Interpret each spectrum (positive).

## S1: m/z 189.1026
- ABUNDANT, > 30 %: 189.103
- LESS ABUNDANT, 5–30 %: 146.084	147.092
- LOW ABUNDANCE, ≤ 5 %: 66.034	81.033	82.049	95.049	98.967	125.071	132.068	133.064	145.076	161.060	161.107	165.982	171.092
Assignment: Composition C11H13N2O+; not identified further. tR 7.2 min.
Peak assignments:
  66.034: C4H4N+
  81.033: C5H5O+
  125.071: C6H9N2O+ (C5H4 lost)
  133.064: C9H9O+ (C2H4N2 lost)
  145.076: C9H9N2+ (C2H4O lost)
  146.084: C9H10N2+•
  147.092: C9H11N2+ (C2H2O lost)
  161.107: C10H13N2+ (CO lost)
  171.092: C11H11N2+ (H2O lost)
  189.103: C11H13N2O+ (precursor)

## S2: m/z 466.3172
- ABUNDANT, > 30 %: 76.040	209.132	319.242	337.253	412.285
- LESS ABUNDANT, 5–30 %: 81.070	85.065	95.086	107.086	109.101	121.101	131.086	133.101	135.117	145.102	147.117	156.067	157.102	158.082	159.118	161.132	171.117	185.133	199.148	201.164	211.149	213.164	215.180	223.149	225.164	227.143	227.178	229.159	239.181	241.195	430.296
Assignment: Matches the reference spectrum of glycocholic acid. Formula C26H43NO6, ion [M+H]+, structure CC(CCC(=O)NCC(=O)O)C1CCC2C3C(O)CC4CC(O)CCC4(C)C3CC(O)C12C. tR 8.5 min.
Peak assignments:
  76.040: C2H6NO2+
  81.070: C6H9+
  85.065: C5H9O+
  95.086: C7H11+
  107.086: C8H11+
  109.101: C8H13+
  121.101: C9H13+
  131.086: C10H11+
  133.101: C10H13+
  135.117: C10H15+
  145.102: C11H13+
  147.117: C11H15+
  157.102: C12H13+
  158.082: C7H12NO3+
  159.118: C12H15+
  161.132: C12H17+
  171.117: C13H15+
  185.133: C14H17+
  199.148: C15H19+
  201.164: C15H21+
  209.132: C16H17+
  211.149: C16H19+
  213.164: C16H21+
  215.180: C16H23+
  223.149: C17H19+
  225.164: C17H21+
  227.143: C16H19O+
  229.159: C16H21O+
  241.195: C18H25+
  319.242: C24H31+
  337.253: C24H33O+
  412.285: C26H38NO3+ (3 H2O lost)
  430.296: C26H40NO4+ (2 H2O lost)

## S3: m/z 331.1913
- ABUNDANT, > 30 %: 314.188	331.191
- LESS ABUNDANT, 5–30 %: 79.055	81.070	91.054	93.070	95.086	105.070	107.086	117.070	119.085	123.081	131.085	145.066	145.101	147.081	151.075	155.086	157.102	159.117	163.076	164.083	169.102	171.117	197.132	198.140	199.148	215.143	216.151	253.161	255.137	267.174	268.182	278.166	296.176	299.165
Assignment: Composition C20H27O4+; not identified further. tR 9.1 min.
Peak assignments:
  79.055: C6H7+
  81.070: C6H9+
  91.054: C7H7+
  93.070: C7H9+
  95.086: C7H11+
  105.070: C8H9+
  107.086: C8H11+
  117.070: C9H9+
  119.085: C9H11+
  123.081: C8H11O+
  131.085: C10H11+
  145.066: C10H9O+
  145.101: C11H13+
  147.081: C10H11O+
  151.075: C9H11O2+
  155.086: C12H11+
  157.102: C12H13+
  159.117: C12H15+
  163.076: C10H11O2+
  164.083: C10H12O2+•
  169.102: C13H13+
  171.117: C13H15+
  197.132: C15H17+
  198.140: C15H18+•
  199.148: C15H19+
  215.143: C15H19O+
  216.151: C15H20O+•
  267.174: C19H23O+ (CH2O2 + H2O lost)
  268.182: C19H24O+•
  278.166: C20H22O+•
  296.176: C20H24O2+•
  299.165: C19H23O3+ (CH4O lost)
  314.188: C20H26O3+•
  331.191: C20H27O4+ (precursor)

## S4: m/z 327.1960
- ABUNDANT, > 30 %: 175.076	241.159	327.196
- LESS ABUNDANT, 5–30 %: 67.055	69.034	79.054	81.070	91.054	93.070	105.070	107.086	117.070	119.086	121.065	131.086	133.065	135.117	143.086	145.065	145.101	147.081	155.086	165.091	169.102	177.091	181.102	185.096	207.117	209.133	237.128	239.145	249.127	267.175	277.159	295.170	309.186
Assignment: Composition C21H27O3+; not identified further. tR 8.3 min.
Peak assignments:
  67.055: C5H7+
  69.034: C4H5O+
  79.054: C6H7+
  81.070: C6H9+
  91.054: C7H7+
  93.070: C7H9+
  105.070: C8H9+
  107.086: C8H11+
  117.070: C9H9+
  119.086: C9H11+
  121.065: C8H9O+
  131.086: C10H11+
  133.065: C9H9O+
  135.117: C10H15+
  143.086: C11H11+
  145.065: C10H9O+
  145.101: C11H13+
  147.081: C10H11O+
  155.086: C12H11+
  165.091: C10H13O2+
  169.102: C13H13+
  175.076: C11H11O2+
  177.091: C11H13O2+
  181.102: C14H13+
  185.096: C13H13O+
  207.117: C16H15+
  209.133: C16H17+
  237.128: C17H17O+ (C4H10O2 lost)
  241.159: C17H21O+ (C4H6O2 lost)
  249.127: C18H17O+ (C3H10O2 lost)
  267.175: C19H23O+ (C2H4O2 lost)
  277.159: C20H21O+ (CH6O2 lost)
  295.170: C20H23O2+ (CH4O lost)
  309.186: C21H25O2+ (H2O lost)
  327.196: C21H27O3+ (precursor)

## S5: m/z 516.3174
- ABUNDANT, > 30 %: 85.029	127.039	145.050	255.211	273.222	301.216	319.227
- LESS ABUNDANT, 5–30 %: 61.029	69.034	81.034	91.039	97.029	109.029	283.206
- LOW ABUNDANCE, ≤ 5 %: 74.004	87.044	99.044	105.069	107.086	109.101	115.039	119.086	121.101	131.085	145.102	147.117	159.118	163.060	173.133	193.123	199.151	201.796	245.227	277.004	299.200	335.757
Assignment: Ion C26H46NO9+, likely [M+NH4]+ of C26H42O9; structure open. tR 7.3 min.
Peak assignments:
  61.029: C2H5O2+
  69.034: C4H5O+
  81.034: C5H5O+
  85.029: C4H5O2+
  91.039: C3H7O3+
  97.029: C5H5O2+
  99.044: C5H7O2+
  107.086: C8H11+
  109.029: C6H5O2+
  109.101: C8H13+
  127.039: C6H7O3+
  145.050: C6H9O4+
  147.117: C11H15+
  163.060: C6H11O5+
  255.211: C19H27+
  273.222: C19H29O+
  283.206: C20H27O+
  319.227: C20H31O3+

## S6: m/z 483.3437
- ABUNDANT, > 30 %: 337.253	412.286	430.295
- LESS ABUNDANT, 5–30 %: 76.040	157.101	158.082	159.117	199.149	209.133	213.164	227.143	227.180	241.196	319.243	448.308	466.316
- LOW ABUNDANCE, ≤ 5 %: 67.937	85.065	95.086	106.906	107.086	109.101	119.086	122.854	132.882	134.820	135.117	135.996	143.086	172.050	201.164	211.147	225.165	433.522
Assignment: Tentative: glycocholic acid (C26H43NO6, [M+NH4]+), C1(C(C)CCC(=O)NCC(=O)O)CCC2C3C(O)CC4CC(O)CCC4(C)C3CC(O)C12C, or a close isomer. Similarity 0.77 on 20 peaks. tR 8.5 min.
Peak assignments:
  76.040: C2H6NO2+
  85.065: C5H9O+
  95.086: C7H11+
  107.086: C8H11+
  157.101: C12H13+
  158.082: C7H12NO3+
  159.117: C12H15+
  199.149: C15H19+
  201.164: C15H21+
  209.133: C16H17+
  213.164: C16H21+
  225.165: C17H21+
  227.143: C16H19O+
  227.180: C17H23+
  241.196: C18H25+
  319.243: C24H31+
  337.253: C24H33O+
  412.286: C26H38NO3+ (H9NO3 lost)
  430.295: C26H40NO4+ (2 H2O + NH3 lost)

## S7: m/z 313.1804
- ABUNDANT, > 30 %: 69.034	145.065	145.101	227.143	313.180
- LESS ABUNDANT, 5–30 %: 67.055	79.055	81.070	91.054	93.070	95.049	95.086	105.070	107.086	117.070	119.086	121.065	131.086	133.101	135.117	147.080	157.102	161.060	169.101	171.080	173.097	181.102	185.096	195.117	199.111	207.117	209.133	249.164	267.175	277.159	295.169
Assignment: Composition C20H25O3+; not identified further. tR 8.9 min.
Peak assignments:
  67.055: C5H7+
  69.034: C4H5O+
  79.055: C6H7+
  81.070: C6H9+
  91.054: C7H7+
  93.070: C7H9+
  95.049: C6H7O+
  95.086: C7H11+
  105.070: C8H9+
  107.086: C8H11+
  117.070: C9H9+
  119.086: C9H11+
  121.065: C8H9O+
  131.086: C10H11+
  133.101: C10H13+
  135.117: C10H15+
  145.065: C10H9O+
  145.101: C11H13+
  147.080: C10H11O+
  157.102: C12H13+
  161.060: C10H9O2+
  169.101: C13H13+
  171.080: C12H11O+
  173.097: C12H13O+
  181.102: C14H13+
  185.096: C13H13O+
  195.117: C15H15+
  199.111: C14H15O+
  207.117: C16H15+
  209.133: C16H17+
  227.143: C16H19O+ (C4H6O2 lost)
  249.164: C19H21+ (CH2O2 + H2O lost)
  267.175: C19H23O+ (CH2O2 lost)
  277.159: C20H21O+ (2 H2O lost)
  295.169: C20H23O2+ (H2O lost)
  313.180: C20H25O3+ (precursor)

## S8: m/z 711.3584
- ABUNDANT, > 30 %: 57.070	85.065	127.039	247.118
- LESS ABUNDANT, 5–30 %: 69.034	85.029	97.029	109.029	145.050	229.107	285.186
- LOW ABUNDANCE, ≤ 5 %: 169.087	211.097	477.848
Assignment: Composition C36H55O14+; not identified further. tR 7.0 min.
Peak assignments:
  57.070: C4H9+
  69.034: C4H5O+
  85.029: C4H5O2+
  85.065: C5H9O+
  97.029: C5H5O2+
  109.029: C6H5O2+
  127.039: C6H7O3+
  145.050: C6H9O4+
  169.087: C9H13O3+
  211.097: C11H15O4+
  229.107: C11H17O5+
  247.118: C11H19O6+
  285.186: C19H25O2+

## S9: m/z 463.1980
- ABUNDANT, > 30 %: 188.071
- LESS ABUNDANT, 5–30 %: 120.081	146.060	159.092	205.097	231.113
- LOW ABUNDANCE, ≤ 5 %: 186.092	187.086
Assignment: Composition C25H27N4O5+; not identified further. Likely class: Carboxylic acids and derivatives. tR 7.0 min.
Peak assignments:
  120.081: C8H10N+
  146.060: C9H8NO+
  159.092: C10H11N2+
  188.071: C11H10NO2+
  205.097: C11H13N2O2+
  231.113: C13H15N2O2+

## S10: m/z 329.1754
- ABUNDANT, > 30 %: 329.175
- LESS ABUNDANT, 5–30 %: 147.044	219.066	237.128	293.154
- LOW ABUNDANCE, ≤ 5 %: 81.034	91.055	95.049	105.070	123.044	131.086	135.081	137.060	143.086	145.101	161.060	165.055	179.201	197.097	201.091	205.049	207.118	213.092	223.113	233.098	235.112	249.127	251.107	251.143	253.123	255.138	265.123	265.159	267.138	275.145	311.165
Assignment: Composition C20H25O4+; not identified further. tR 7.3 min.
Peak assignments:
  81.034: C5H5O+
  91.055: C7H7+
  95.049: C6H7O+
  105.070: C8H9+
  123.044: C7H7O2+
  131.086: C10H11+
  135.081: C9H11O+
  137.060: C8H9O2+
  143.086: C11H11+
  145.101: C11H13+
  147.044: C9H7O2+
  161.060: C10H9O2+
  165.055: C9H9O3+
  197.097: C14H13O+
  201.091: C13H13O2+
  205.049: C11H9O4+
  207.118: C16H15+
  213.092: C14H13O2+
  219.066: C12H11O4+
  223.113: C16H15O+
  235.112: C17H15O+ (C3H10O3 lost)
  237.128: C17H17O+ (C3H8O3 lost)
  249.127: C18H17O+ (C2H8O3 lost)
  251.107: C17H15O2+ (C3H10O2 lost)
  251.143: C18H19O+ (C2H6O3 lost)
  253.123: C17H17O2+ (C3H8O2 lost)
  255.138: C17H19O2+ (C3H6O2 lost)
  265.123: C18H17O2+ (C2H8O2 lost)
  265.159: C19H21O+ (CH2O2 + H2O lost)
  267.138: C18H19O2+ (C2H6O2 lost)
  293.154: C20H21O2+ (2 H2O lost)
  311.165: C20H23O3+ (H2O lost)
  329.175: C20H25O4+ (precursor)

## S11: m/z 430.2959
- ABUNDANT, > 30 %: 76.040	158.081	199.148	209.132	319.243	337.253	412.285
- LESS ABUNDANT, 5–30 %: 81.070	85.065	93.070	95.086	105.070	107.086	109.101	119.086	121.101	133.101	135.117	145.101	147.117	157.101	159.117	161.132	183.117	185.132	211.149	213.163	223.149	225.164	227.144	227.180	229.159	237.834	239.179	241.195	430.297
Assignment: Composition C26H40NO4+; not identified further. Co-elutes with S6, which gives this ion as a fragment: possibly formed in the source. tR 8.5 min.
Peak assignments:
  76.040: C2H6NO2+
  81.070: C6H9+
  85.065: C5H9O+
  93.070: C7H9+
  95.086: C7H11+
  105.070: C8H9+
  107.086: C8H11+
  109.101: C8H13+
  119.086: C9H11+
  121.101: C9H13+
  133.101: C10H13+
  135.117: C10H15+
  145.101: C11H13+
  147.117: C11H15+
  157.101: C12H13+
  158.081: C7H12NO3+
  159.117: C12H15+
  161.132: C12H17+
  183.117: C14H15+
  185.132: C14H17+
  199.148: C15H19+
  209.132: C16H17+
  211.149: C16H19+
  223.149: C17H19+
  225.164: C17H21+
  227.144: C16H19O+
  227.180: C17H23+
  229.159: C16H21O+
  239.179: C18H23+
  241.195: C18H25+
  319.243: C24H31+
  337.253: C24H33O+ (C2H7NO3 lost)
  412.285: C26H38NO3+ (H2O lost)
  430.297: C26H40NO4+ (precursor)

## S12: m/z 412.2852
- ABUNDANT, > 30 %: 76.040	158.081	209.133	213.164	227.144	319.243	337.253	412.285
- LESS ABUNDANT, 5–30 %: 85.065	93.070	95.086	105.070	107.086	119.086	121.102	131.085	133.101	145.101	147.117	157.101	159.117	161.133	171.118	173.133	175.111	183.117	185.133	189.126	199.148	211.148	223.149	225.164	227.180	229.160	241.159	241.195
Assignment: Composition C26H38NO3+; not identified further. tR 8.5 min.
Peak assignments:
  76.040: C2H6NO2+
  85.065: C5H9O+
  93.070: C7H9+
  95.086: C7H11+
  105.070: C8H9+
  107.086: C8H11+
  119.086: C9H11+
  121.102: C9H13+
  131.085: C10H11+
  133.101: C10H13+
  145.101: C11H13+
  147.117: C11H15+
  157.101: C12H13+
  158.081: C7H12NO3+
  159.117: C12H15+
  161.133: C12H17+
  171.118: C13H15+
  173.133: C13H17+
  175.111: C12H15O+
  183.117: C14H15+
  185.133: C14H17+
  199.148: C15H19+
  209.133: C16H17+
  211.148: C16H19+
  213.164: C16H21+
  223.149: C17H19+
  225.164: C17H21+
  227.144: C16H19O+
  227.180: C17H23+
  241.159: C17H21O+
  241.195: C18H25+
  319.243: C24H31+ (C2H7NO3 lost)
  337.253: C24H33O+ (C2H5NO2 lost)
  412.285: C26H38NO3+ (precursor)

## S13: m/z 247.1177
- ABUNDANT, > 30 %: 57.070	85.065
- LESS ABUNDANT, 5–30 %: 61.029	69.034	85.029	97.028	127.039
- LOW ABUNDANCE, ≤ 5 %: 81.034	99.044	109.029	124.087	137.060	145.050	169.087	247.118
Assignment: Composition C11H19O6+; not identified further. tR 7.6 min.
Peak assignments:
  57.070: C4H9+
  61.029: C2H5O2+
  69.034: C4H5O+
  81.034: C5H5O+
  85.029: C4H5O2+
  85.065: C5H9O+
  97.028: C5H5O2+
  127.039: C6H7O3+
  247.118: C11H19O6+ (precursor)

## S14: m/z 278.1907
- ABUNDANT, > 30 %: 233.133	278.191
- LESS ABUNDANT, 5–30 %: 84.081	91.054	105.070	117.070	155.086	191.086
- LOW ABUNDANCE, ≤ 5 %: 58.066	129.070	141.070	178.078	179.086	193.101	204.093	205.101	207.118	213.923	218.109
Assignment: Putatively Amitriptyline (C20H23N, [M+H]+): CN(C)CCC=C1c2ccccc2CCc2ccccc21. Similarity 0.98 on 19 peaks. tR 7.0 min.
Peak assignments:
  58.066: C3H8N+ dimethyliminium
  84.081: C5H10N+
  91.054: C7H7+ benzyl/tropylium
  105.070: C8H9+
  117.070: C9H9+
  129.070: C10H9+
  141.070: C11H9+
  155.086: C12H11+
  179.086: C14H11+ (C6H13N lost)
  191.086: C15H11+ (C5H13N lost)
  193.101: C15H13+ (C5H11N lost)
  205.101: C16H13+ (C4H11N lost)
  207.118: C16H15+ (C4H9N lost)
  218.109: C17H14+•
  233.133: C18H17+ (C2H7N lost)
  278.191: C20H24N+ (precursor)

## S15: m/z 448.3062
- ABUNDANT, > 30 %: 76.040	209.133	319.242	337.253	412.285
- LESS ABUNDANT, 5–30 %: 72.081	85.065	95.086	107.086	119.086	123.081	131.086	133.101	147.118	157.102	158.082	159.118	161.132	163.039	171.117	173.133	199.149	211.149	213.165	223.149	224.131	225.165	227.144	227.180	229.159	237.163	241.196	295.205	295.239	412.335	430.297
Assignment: glycocholic acid, C26H43NO6, [M+H-H2O]+, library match (level 2). SMILES CC12C(O)CC3C(C(O)CC4CC(O)CCC43C)C1CCC2C(C)CCC(=O)NCC(=O)O. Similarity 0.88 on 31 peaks. tR 8.5 min.
Peak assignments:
  76.040: C2H6NO2+
  85.065: C5H9O+
  95.086: C7H11+
  107.086: C8H11+
  119.086: C9H11+
  131.086: C10H11+
  133.101: C10H13+
  147.118: C11H15+
  158.082: C7H12NO3+
  159.118: C12H15+
  161.132: C12H17+
  171.117: C13H15+
  173.133: C13H17+
  199.149: C15H19+
  209.133: C16H17+
  211.149: C16H19+
  213.165: C16H21+
  223.149: C17H19+
  225.165: C17H21+
  227.180: C17H23+
  229.159: C16H21O+
  237.163: C18H21+
  241.196: C18H25+
  319.242: C24H31+
  337.253: C24H33O+
  412.285: C26H38NO3+ (2 H2O lost)
  430.297: C26H40NO4+ (H2O lost)

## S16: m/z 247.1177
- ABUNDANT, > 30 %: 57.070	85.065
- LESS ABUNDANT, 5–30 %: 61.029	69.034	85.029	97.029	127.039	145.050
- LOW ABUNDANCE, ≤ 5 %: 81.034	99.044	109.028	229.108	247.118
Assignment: Composition C11H19O6+; not identified further. tR 7.0 min.
Peak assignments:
  57.070: C4H9+
  61.029: C2H5O2+
  69.034: C4H5O+
  85.029: C4H5O2+
  85.065: C5H9O+
  97.029: C5H5O2+
  109.028: C6H5O2+
  127.039: C6H7O3+
  145.050: C6H9O4+
  229.108: C11H17O5+ (H2O lost)
  247.118: C11H19O6+ (precursor)

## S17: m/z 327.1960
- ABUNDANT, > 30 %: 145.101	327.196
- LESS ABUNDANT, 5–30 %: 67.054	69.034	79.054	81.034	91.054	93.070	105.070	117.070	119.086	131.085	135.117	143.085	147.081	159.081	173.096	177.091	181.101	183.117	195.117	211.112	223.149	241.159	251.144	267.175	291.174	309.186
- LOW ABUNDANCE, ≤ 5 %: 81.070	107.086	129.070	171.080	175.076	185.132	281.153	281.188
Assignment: Composition C21H27O3+; not identified further. tR 8.7 min.
Peak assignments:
  67.054: C5H7+
  69.034: C4H5O+
  79.054: C6H7+
  81.034: C5H5O+
  81.070: C6H9+
  91.054: C7H7+
  93.070: C7H9+
  105.070: C8H9+
  107.086: C8H11+
  117.070: C9H9+
  119.086: C9H11+
  129.070: C10H9+
  131.085: C10H11+
  135.117: C10H15+
  143.085: C11H11+
  145.101: C11H13+
  147.081: C10H11O+
  159.081: C11H11O+
  171.080: C12H11O+
  173.096: C12H13O+
  175.076: C11H11O2+
  177.091: C11H13O2+
  181.101: C14H13+
  183.117: C14H15+
  185.132: C14H17+
  195.117: C15H15+
  211.112: C15H15O+
  223.149: C17H19+
  241.159: C17H21O+ (C4H6O2 lost)
  251.144: C18H19O+ (C3H8O2 lost)
  267.175: C19H23O+ (C2H4O2 lost)
  291.174: C21H23O+ (2 H2O lost)
  309.186: C21H25O2+ (H2O lost)
  327.196: C21H27O3+ (precursor)

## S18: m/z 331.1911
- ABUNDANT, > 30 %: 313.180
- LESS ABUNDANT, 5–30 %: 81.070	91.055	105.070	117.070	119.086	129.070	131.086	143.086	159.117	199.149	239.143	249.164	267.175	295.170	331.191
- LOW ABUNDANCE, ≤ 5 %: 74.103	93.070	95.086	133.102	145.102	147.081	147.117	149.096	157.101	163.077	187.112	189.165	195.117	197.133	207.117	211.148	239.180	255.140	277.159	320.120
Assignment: Composition C20H27O4+; not identified further. tR 8.1 min.
Peak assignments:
  81.070: C6H9+
  91.055: C7H7+
  95.086: C7H11+
  105.070: C8H9+
  117.070: C9H9+
  119.086: C9H11+
  129.070: C10H9+
  131.086: C10H11+
  133.102: C10H13+
  143.086: C11H11+
  149.096: C10H13O+
  157.101: C12H13+
  159.117: C12H15+
  189.165: C14H21+
  199.149: C15H19+
  239.143: C17H19O+ (C3H8O3 lost)
  239.180: C18H23+ (C2H4O4 lost)
  249.164: C19H21+ (CH6O4 lost)
  267.175: C19H23O+ (CH2O2 + H2O lost)
  277.159: C20H21O+ (3 H2O lost)
  295.170: C20H23O2+ (2 H2O lost)
  313.180: C20H25O3+ (H2O lost)
  331.191: C20H27O4+ (precursor)

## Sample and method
Organism: Paenibacillus polymyxa
Acquired on: Q Exactive
Method: C18 positive mode Q Exactive
Time: 8 days
Material: spent coffee grounds
Extract: methanol-water 1:1
Treatment: inoculated with Paenibacillus
Dataset: Paenibacillus in spent coffee grounds
